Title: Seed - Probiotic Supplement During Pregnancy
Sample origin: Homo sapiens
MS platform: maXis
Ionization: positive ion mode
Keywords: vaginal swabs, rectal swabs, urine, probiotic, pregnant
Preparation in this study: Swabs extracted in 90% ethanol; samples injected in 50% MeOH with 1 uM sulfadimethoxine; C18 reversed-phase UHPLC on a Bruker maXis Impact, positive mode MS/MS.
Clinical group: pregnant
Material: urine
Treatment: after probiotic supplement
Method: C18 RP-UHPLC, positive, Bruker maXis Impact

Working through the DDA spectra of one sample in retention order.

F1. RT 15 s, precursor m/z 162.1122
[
82.064 [8]
85.029 [42] (C4H5O2+ (loss of C3H11NO))
86.031 [5]
100.077 [5]
102.091 [89] (C5H12NO+ (loss of C2H4O2))
103.039 [59] (C4H7O3+ (loss of C3H9N))
160.096 [7]
162.113 [100] (C7H16NO3+ precursor)
]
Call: Ion formula C7H16NO3+; adduct and structure open.

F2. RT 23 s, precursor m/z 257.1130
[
80.049 [11] (C5H6N+)
82.065 [14] (C5H8N+)
84.959 [8]
85.029 [29] (C4H5O2+)
98.059 [5] (C5H8NO+)
99.044 [23] (C5H7O2+)
100.004 [6]
100.021 [20]
108.044 [100] (C6H6NO+)
109.052 [18] (C6H7NO+•)
111.055 [7] (C5H7N2O+)
114.066 [27]
125.071 [70] (C6H9N2O+)
126.078 [8]
129.065 [6] (C5H9N2O2+)
146.026 [9]
149.023 [17] (C8H5O3+)
171.007 [8]
192.066 [8]
196.116 [13]
240.086 [75] (C11H14NO5+ (loss of NH3))
257.113 [44] (C11H17N2O5+ precursor)
]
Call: Likely formula C11H16N2O5 ([M+H]+, ion C11H17N2O5+).
Structure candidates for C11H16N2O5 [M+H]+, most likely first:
  1-(beta-Ribofuranosyl)-1,4-dihydronicotinamide, NC(=O)C1=CN(C2OC(CO)C(O)C2O)C=CC1 0.49
  not listed 0.51

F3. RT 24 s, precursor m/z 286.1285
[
79.018 [4] (C5H3O+)
85.028 [50] (C4H5O2+)
97.028 [5] (C5H5O2+)
110.036 [5]
118.087 [9]
125.022 [100] (C6H5O3+)
129.102 [5]
136.013 [31]
144.100 [12]
145.060 [8]
153.040 [69]
154.037 [7]
183.051 [6]
209.044 [58] (C10H9O5+ (loss of C3H11NO))
210.044 [5]
286.128 [8] (C13H20NO6+ precursor)
]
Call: Ion formula C13H20NO6+; adduct and structure open.

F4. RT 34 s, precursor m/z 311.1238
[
84.044 [17] (C4H6NO+)
91.055 [4]
119.049 [25] (C8H7O+)
121.063 [6]
123.043 [56] (C7H7O2+)
136.075 [100] (C8H10NO+ tyrosine immonium)
137.045 [31]
137.080 [5]
147.044 [20] (C9H7O2+)
165.054 [66] (C9H9O3+ from *C(Cc1ccc(O)cc1)C(=O)O)
166.059 [8]
182.082 [8] (C9H12NO3+)
202.086 [12] (C12H12NO2+)
248.092 [13]
292.114 [4]
]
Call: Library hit: Glutamyltyrosine; C14H18N2O6; [M+H]+; NC(CCC(O)=NC(Cc1ccc(O)cc1)C(=O)O)C(=O)O. No standard was run, so an isomer is possible. Compound class: Organic acids and derivatives > Carboxylic acids and derivatives.

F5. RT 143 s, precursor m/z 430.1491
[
159.029 [6] (C6H7O5+)
191.086 [17]
219.080 [20] (C16H11O+)
220.084 [5]
225.093 [6]
237.091 [100] (C16H13O2+)
238.095 [19]
]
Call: Ion formula C22H24NO8+; adduct and structure open.

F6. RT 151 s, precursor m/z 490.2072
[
107.048 [17] (C7H7O+)
145.065 [7] (C10H9O+)
189.092 [12]
206.117 [4] (C12H16NO2+)
252.113 [4]
271.133 [13] (C17H19O3+)
272.137 [4]
283.133 [70] (C18H19O3+)
284.136 [12]
285.146 [5]
314.175 [100] (C19H24NO3+)
315.178 [21]
490.206 [56] (C25H32NO9+ precursor)
]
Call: Likely formula C25H31NO9 ([M+H]+, ion C25H32NO9+).

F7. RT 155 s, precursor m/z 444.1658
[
113.021 [7]
191.085 [13] (C15H11+)
219.080 [48] (C16H11O+)
220.083 [8]
237.091 [100] (C16H13O2+)
238.094 [16]
251.106 [17] (C17H15O2+)
268.135 [15]
299.067 [4]
444.167 [4] (C23H26NO8+ precursor)
]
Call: Ion formula C23H26NO8+; adduct and structure open. Likely class: Aporphines.

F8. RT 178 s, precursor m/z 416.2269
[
99.045 [11] (C5H7O2+)
115.039 [11] (C5H7O3+)
123.116 [22] (C9H15+)
124.117 [8]
133.104 [5]
137.095 [12] (C9H13O+)
145.048 [15]
159.066 [26]
162.076 [5] (C6H12NO4+)
202.107 [100] (C9H16NO4+)
203.109 [9]
216.123 [51] (C10H18NO4+)
217.125 [6]
241.144 [6]
416.230 [14] (C20H34NO8+ precursor)
]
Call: Likely formula C20H33NO8 ([M+H]+, ion C20H34NO8+).
Structure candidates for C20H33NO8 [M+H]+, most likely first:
  COC(=O)CCC(=O)OC1CC(C)(C)N(CCOC(=O)CCC(=O)O)C(C)(C)C1 (in silico) 0.21
  not listed 0.79

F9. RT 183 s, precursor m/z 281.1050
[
117.058 [6]
152.026 [8] (C8H7ClN+)
176.026 [4] (C10H7ClN+)
178.041 [7] (C10H9ClN+)
180.021 [100] (C9H7ClNO+)
181.026 [4]
182.018 [26]
204.020 [4]
222.031 [15] (C11H9ClNO2+ (loss of C3H9N))
]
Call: Ion formula C14H18ClN2O2+; adduct and structure open. Likely class: Carboxylic acids and derivatives.

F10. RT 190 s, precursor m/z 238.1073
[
109.064 [4] (C7H9O+)
118.065 [21] (C8H8N+)
119.071 [7]
120.079 [8]
121.064 [17] (C8H9O+)
123.081 [5] (C8H11O+)
133.064 [12] (C9H9O+)
135.068 [8]
137.059 [52] (C8H9O2+)
138.061 [4]
150.091 [100] (C9H12NO+ (loss of C3H4O3))
151.094 [9]
179.071 [12]
]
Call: Likely formula C12H15NO4 ([M+H]+, ion C12H16NO4+). Likely class: Carboxylic acids and derivatives.
Structure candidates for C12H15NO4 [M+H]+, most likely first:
  N-Acetyl-O-methyltyrosine, COc1ccc(CC(NC(C)=O)C(=O)O)cc1 0.30
  not listed 0.70

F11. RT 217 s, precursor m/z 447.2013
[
133.064 [77] (C9H9O+)
134.067 [13]
145.064 [9] (C10H9O+)
157.064 [49] (C11H9O+)
158.068 [8]
159.080 [33] (C11H11O+)
160.083 [14]
171.079 [9] (C12H11O+)
183.079 [7] (C13H11O+)
197.096 [18] (C14H13O+)
198.100 [9]
211.109 [9]
213.126 [20]
227.142 [64] (C16H19O+)
228.146 [12]
253.158 [100] (C18H21O+)
254.163 [20]
271.057 [7]
271.169 [27] (C18H23O2+)
272.173 [5]
275.121 [8]
287.117 [10]
]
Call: Ion formula C24H31O8+; adduct and structure open. Likely class: Steroids and steroid derivatives.
Structure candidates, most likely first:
  16-Glucuronide-estriol, CC12CCC3c4ccc(O)cc4CCC3C1CC(OC1OC(C(=O)O)C(O)C(O)C1O)C2O as [M+H-H2O]+ 0.30
  Estrone-3-(beta-D-glucuronide), CC12CCC3c4ccc(OC5OC(C(=O)O)C(O)C(O)C5O)cc4CCC3C1CCC2=O as [M+H]+ 0.21
  16alpha,17alpha-estriol 17-O-(beta-glucuronate), CC12CCC3c4ccc(O)cc4CCC3C1CC(O)C2OC1OC(C(=O)O)C(O)C(O)C1O as [M+H-H2O]+ 0.20
  CC12CCC3c4ccc(O)cc4CCC3C1CCC2(O)OC1OC(C(=O)O)C(O)C(O)C1O as [M+H-H2O]+ 0.05
  not listed 0.24

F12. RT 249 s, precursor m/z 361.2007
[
105.069 [12] (C8H9+)
107.085 [15] (C8H11+)
119.085 [9] (C9H11+)
121.064 [25] (C8H9O+)
121.100 [7] (C9H13+)
135.079 [8]
139.077 [7]
145.101 [14] (C11H13+)
161.096 [9] (C11H13O+)
163.112 [100] (C11H15O+)
164.116 [14]
173.094 [10]
195.115 [8]
239.143 [8] (C17H19O+)
258.161 [10]
267.173 [10] (C19H23O+ (loss of C2H6O4))
283.170 [9]
285.187 [9]
301.180 [7] (C19H25O3+ (loss of C2H4O2))
325.175 [7]
343.193 [8]
361.200 [51] (C21H29O5+ precursor)
]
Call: Formula C21H28O5, ion [M+H]+. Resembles Cortisone (C1(O)(C(=O)CO)CCC2C3CCC4=CC(=O)CCC4(C)C3C(=O)CC21C) but not peak for peak; possibly an isomer. Belongs to Lipids and lipid-like molecules > Steroids and steroid derivatives.

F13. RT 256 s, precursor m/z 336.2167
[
85.028 [100] (C4H5O2+)
91.054 [8] (C7H7+)
105.069 [21] (C8H9+)
106.072 [5]
107.085 [5] (C8H11+)
117.071 [6]
119.086 [10] (C9H11+)
121.100 [5]
131.087 [5]
133.063 [9]
133.101 [16] (C10H13+)
144.102 [10] (C7H14NO2+)
147.077 [6]
147.115 [37]
148.119 [8]
149.095 [6] (C10H13O+)
157.048 [6]
175.111 [17] (C12H15O+)
211.097 [5]
277.143 [19] (C16H21O4+ (loss of C3H9N))
336.216 [17] (C19H30NO4+ precursor)
]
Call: Ion formula C19H30NO4+; adduct and structure open. Likely class: Fatty Acyls.

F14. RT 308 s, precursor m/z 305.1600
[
111.007 [36] (C5H3O3+)
129.017 [59] (C5H5O4+)
139.002 [100]
140.005 [6]
157.012 [14] (C6H5O5+)
185.081 [7] (C9H13O4+)
]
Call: Likely formula C14H24O7 ([M+H]+, ion C14H25O7+). Likely class: Carboxylic acids and derivatives.
Structure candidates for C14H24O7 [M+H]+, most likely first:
  CCCCOC(=O)CC(O)(CC(=O)OCC)C(=O)OCC 0.06
  5-butoxy-3-butoxycarbonyl-3-hydroxy-5-oxopentanoic acid, CCCCOC(=O)CC(O)(CC(=O)O)C(=O)OCCCC 0.05
  1,3-Dibutyl citrate, CCCCOC(=O)CC(O)(CC(=O)OCCCC)C(=O)O 0.05
  not listed 0.84

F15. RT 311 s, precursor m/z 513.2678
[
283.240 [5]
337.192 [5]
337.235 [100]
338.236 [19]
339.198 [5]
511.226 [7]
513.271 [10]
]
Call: Likely formula C24H42O10 ([M+Na]+, ion C24H42NaO10+). Likely class: Fatty Acyls.
Structure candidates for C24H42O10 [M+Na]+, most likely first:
  12-O-Glucuronoside-13-hydroxyoctadec-9Z-enoate, CCCCCC(OC1OC(C(=O)O)C(O)C(O)C1O)C(O)CC=CCCCCCCCC(=O)O 0.08
  10-Hydroxy-octadec-12Z-enoate-9-glucuronide, CCCCCC=CCC(O)C(CCCCCCCC(=O)O)OC1OC(C(=O)O)C(O)C(O)C1O 0.07
  9-Hydroxy-10-O-glucuronoside-12Z-octadecenoate, CCCCCC=CCC(OC1OC(C(=O)O)C(O)C(O)C1O)C(O)CCCCCCCC(=O)O 0.07
  12-Hydroxy-13-O-glucuronoside-octadec-9Z-enoate, CCCCCC(O)C(CC=CCCCCCCCC(=O)O)OC1OC(C(=O)O)C(O)C(O)C1O 0.04
  not listed 0.74

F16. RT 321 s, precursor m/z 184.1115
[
72.082 [4]
78.034 [11] (C5H4N+)
105.069 [4] (C8H9+ (loss of C5H5N))
106.064 [100] (C7H8N+ (loss of C6H6))
141.026 [5]
167.072 [47]
168.080 [63] (C12H10N+ (loss of CH4))
169.091 [25]
184.114 [13]
]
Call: Likely formula C13H13N ([M+H]+, ion C13H14N+). Likely class: Pyridines and derivatives.
Structure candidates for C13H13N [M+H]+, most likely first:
  2-(1-phenylethyl)pyridine, CC(c1ccccc1)c1ccccn1 (in silico) 0.19
  not listed 0.81
